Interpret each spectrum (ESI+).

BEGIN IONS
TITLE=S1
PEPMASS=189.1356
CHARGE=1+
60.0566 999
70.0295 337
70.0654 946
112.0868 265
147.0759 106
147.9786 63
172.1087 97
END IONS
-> Ion C7H17N4O2+, likely [M+H]+ of C7H16N4O2; structure open. Class: Carboxylic acids and derivatives. RT = 1.1 min.
Chance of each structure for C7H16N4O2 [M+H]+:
- Arginine methyl ester, COC(=O)C(N)CCCN=C(N)N (0.21)
- something else (0.79)
Peak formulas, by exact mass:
- m/z 70.0295 C3H4NO+
- m/z 70.0654 C4H8N+
- m/z 112.0868 C5H10N3+

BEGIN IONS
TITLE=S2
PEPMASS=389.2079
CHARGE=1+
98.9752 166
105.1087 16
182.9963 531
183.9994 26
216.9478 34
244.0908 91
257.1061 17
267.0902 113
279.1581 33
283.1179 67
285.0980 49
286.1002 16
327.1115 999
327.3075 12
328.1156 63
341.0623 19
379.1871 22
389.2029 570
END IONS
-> Unassigned. RT = 1.1 min

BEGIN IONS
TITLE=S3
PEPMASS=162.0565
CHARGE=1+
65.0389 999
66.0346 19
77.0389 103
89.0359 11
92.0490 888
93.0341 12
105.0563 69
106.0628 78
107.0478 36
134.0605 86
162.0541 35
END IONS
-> Composition C9H8NO2+; not identified further. RT = 1.4 min.
Chance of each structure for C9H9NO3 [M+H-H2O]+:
- 3-acetamidobenzoic acid, CC(=O)Nc1cccc(C(=O)O)c1 (0.24)
- 4-Acetamidobenzoic acid, CC(=O)Nc1ccc(C(=O)O)cc1 (0.06)
- something else (0.70)
Peak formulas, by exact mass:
- m/z 65.0389 C5H5+
- m/z 77.0389 C6H5+
- m/z 92.0490 C6H6N+
- m/z 134.0605 C8H8NO+
- m/z 162.0541 C9H8NO2+ precursor

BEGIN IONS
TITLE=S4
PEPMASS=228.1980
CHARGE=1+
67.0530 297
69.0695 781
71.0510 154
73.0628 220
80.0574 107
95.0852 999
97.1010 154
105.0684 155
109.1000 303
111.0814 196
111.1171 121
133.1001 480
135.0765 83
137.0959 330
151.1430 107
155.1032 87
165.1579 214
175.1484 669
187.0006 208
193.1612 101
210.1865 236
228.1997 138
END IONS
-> Composition C13H26NO2+; not identified further. Class: Carboxylic acids and derivatives. RT = 1.7 min.
Peak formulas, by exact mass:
- m/z 69.0695 C5H9+
- m/z 95.0852 C7H11+
- m/z 97.1010 C7H13+
- m/z 109.1000 C8H13+
- m/z 111.1171 C8H15+
- m/z 133.1001 C10H13+
- m/z 175.1484 C13H19+

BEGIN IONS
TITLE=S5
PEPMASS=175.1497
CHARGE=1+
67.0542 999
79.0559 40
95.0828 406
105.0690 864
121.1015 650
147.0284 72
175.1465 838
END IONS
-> Composition C13H19+; not identified further. RT = 1.8 min.
Peak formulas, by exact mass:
- m/z 67.0542 C5H7+
- m/z 105.0690 C8H9+
- m/z 121.1015 C9H13+
- m/z 175.1465 C13H19+ precursor

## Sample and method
Instrument: 6560 Q-TOF LC/MS
Preparation in this study: Lipid extraction of zebrafish liver; LC-MS/MS on an Agilent 6560 ion mobility Q-TOF, MS2 acquisition of pooled QC samples.
Study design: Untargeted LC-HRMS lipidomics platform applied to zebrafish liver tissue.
Run type: pooled QC
Data set: Lipidomics of zebrafish liver tissues
